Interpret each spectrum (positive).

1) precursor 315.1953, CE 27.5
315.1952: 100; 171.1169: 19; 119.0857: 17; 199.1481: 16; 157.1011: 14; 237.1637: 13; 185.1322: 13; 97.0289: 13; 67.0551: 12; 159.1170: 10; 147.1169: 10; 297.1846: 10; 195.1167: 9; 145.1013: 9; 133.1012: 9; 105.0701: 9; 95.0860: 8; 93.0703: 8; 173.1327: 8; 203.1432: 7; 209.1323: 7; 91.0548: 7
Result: Ion formula C20H27O3+; adduct and structure open.
Peak formulas, by exact mass: 67.0551: C5H7+; 91.0548: C7H7+; 93.0703: C7H9+; 95.0860: C7H11+; 97.0289: C5H5O2+; 105.0701: C8H9+; 119.0857: C9H11+; 133.1012: C10H13+; 145.1013: C11H13+; 147.1169: C11H15+; 157.1011: C12H13+; 159.1170: C12H15+; 171.1169: C13H15+; 173.1327: C13H17+; 185.1322: C14H17+; 195.1167: C15H15+; 199.1481: C15H19+; 203.1432: C14H19O+; 209.1323: C16H17+; 237.1637: C18H21+ (loss of C2H6O3); 297.1846: C20H25O2+ (loss of H2O); 315.1952: C20H27O3+ (precursor)

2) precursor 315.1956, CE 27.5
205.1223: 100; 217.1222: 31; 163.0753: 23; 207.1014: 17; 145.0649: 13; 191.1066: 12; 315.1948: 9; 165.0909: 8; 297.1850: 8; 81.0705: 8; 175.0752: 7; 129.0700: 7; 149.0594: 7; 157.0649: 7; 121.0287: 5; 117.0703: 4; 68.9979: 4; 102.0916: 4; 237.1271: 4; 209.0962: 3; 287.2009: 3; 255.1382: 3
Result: Ion formula C20H27O3+; adduct and structure open. Likely class: Prenol lipids.
Peak formulas, by exact mass: 68.9979: C3HO2+; 81.0705: C6H9+; 117.0703: C9H9+; 121.0287: C7H5O2+; 129.0700: C10H9+; 145.0649: C10H9O+; 149.0594: C9H9O2+; 157.0649: C11H9O+; 163.0753: C10H11O2+; 165.0909: C10H13O2+; 175.0752: C11H11O2+; 191.1066: C12H15O2+; 205.1223: C13H17O2+; 207.1014: C12H15O3+; 217.1222: C14H17O2+ (loss of C6H10O); 297.1850: C20H25O2+ (loss of H2O); 315.1948: C20H27O3+ (precursor)

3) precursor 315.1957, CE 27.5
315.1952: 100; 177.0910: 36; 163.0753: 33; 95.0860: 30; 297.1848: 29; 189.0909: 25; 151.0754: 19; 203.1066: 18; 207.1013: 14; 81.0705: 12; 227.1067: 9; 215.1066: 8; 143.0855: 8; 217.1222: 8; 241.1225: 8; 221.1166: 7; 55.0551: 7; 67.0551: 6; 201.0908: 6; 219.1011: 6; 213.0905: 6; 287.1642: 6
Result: Ion formula C20H27O3+; adduct and structure open.
Peak formulas, by exact mass: 55.0551: C4H7+; 67.0551: C5H7+; 81.0705: C6H9+; 95.0860: C7H11+; 143.0855: C11H11+; 151.0754: C9H11O2+; 163.0753: C10H11O2+; 177.0910: C11H13O2+; 189.0909: C12H13O2+; 201.0908: C13H13O2+; 203.1066: C13H15O2+; 207.1013: C12H15O3+; 213.0905: C14H13O2+; 215.1066: C14H15O2+; 217.1222: C14H17O2+ (loss of C6H10O); 219.1011: C13H15O3+ (loss of C7H12); 221.1166: C13H17O3+ (loss of C7H10); 227.1067: C15H15O2+ (loss of C5H12O); 241.1225: C16H17O2+ (loss of C4H10O); 287.1642: C18H23O3+ (loss of C2H4); 297.1848: C20H25O2+ (loss of H2O); 315.1952: C20H27O3+ (precursor)

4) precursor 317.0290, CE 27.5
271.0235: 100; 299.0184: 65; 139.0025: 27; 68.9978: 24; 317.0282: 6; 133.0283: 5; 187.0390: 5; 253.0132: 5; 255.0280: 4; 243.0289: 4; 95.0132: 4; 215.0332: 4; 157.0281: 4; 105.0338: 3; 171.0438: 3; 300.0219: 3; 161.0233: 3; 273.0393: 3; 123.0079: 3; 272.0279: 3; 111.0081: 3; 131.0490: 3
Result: Likely formula C15H8O8 ([M+H]+, ion C15H9O8+).
Peak formulas, by exact mass: 68.9978: C3HO2+; 95.0132: C5H3O2+; 133.0283: C8H5O2+; 187.0390: C11H7O3+; 215.0332: C12H7O4+; 243.0289: C13H7O5+ (loss of C2H2O3); 317.0282: C15H9O8+ (precursor)

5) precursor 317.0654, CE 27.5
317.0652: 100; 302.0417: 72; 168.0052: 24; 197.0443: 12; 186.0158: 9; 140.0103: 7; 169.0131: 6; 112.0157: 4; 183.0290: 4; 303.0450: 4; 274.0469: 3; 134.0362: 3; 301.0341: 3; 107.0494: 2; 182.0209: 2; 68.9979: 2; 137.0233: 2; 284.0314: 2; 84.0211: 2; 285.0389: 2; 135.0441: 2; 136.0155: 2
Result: Ion formula C16H13O7+; adduct and structure open. Likely class: Flavonoids.
Peak formulas, by exact mass: 168.0052: C7H4O5+•; 169.0131: C7H5O5+; 183.0290: C8H7O5+; 186.0158: C7H6O6+•; 197.0443: C9H9O5+; 301.0341: C15H9O7+ (loss of CH4); 302.0417: C15H10O7+•; 317.0652: C16H13O7+ (precursor)

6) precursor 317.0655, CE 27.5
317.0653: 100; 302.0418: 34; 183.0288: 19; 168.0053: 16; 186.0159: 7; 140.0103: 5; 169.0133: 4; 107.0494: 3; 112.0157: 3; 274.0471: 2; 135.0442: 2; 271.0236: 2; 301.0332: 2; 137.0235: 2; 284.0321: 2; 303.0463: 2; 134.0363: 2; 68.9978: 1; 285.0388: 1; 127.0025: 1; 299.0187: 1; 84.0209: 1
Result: Ion formula C16H13O7+; adduct and structure open. Likely class: Flavonoids.
Peak formulas, by exact mass: 68.9978: C3HO2+; 107.0494: C7H7O+; 135.0442: C8H7O2+; 137.0235: C7H5O3+; 140.0103: C6H4O4+•; 168.0053: C7H4O5+•; 169.0133: C7H5O5+; 183.0288: C8H7O5+; 186.0159: C7H6O6+•; 285.0388: C15H9O6+ (loss of CH4O); 302.0418: C15H10O7+•; 317.0653: C16H13O7+ (precursor)

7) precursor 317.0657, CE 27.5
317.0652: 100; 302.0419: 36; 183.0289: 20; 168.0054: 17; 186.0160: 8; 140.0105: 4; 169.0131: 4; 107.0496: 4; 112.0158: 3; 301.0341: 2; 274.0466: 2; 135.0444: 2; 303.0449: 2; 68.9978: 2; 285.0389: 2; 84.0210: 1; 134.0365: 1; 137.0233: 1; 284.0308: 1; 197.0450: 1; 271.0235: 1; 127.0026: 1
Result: Ion formula C16H13O7+; adduct and structure open. Likely class: Flavonoids.
Peak formulas, by exact mass: 68.9978: C3HO2+; 107.0496: C7H7O+; 135.0444: C8H7O2+; 137.0233: C7H5O3+; 140.0105: C6H4O4+•; 168.0054: C7H4O5+•; 169.0131: C7H5O5+; 183.0289: C8H7O5+; 186.0160: C7H6O6+•; 285.0389: C15H9O6+ (loss of CH4O); 301.0341: C15H9O7+ (loss of CH4); 302.0419: C15H10O7+•; 317.0652: C16H13O7+ (precursor)

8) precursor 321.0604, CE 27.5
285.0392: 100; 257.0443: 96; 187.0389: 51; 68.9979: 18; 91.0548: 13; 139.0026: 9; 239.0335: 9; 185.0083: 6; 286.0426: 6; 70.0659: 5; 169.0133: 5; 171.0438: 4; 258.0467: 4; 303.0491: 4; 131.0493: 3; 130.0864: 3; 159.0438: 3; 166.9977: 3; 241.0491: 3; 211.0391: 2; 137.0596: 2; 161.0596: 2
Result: Likely formula C15H12O8 ([M+H]+, ion C15H13O8+).
Peak formulas, by exact mass: 68.9979: C3HO2+; 91.0548: C7H7+; 169.0133: C7H5O5+; 171.0438: C11H7O2+; 185.0083: C7H5O6+; 187.0389: C11H7O3+; 257.0443: C14H9O5+ (loss of CH2O2 + H2O); 285.0392: C15H9O6+ (loss of 2 H2O)

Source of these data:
Organism listed for the study: Scutellaria barbata
MS platform: Q Exactive
Study: Reference metabolome of Scutellaria barbata, several tissues, redundant spectra removed
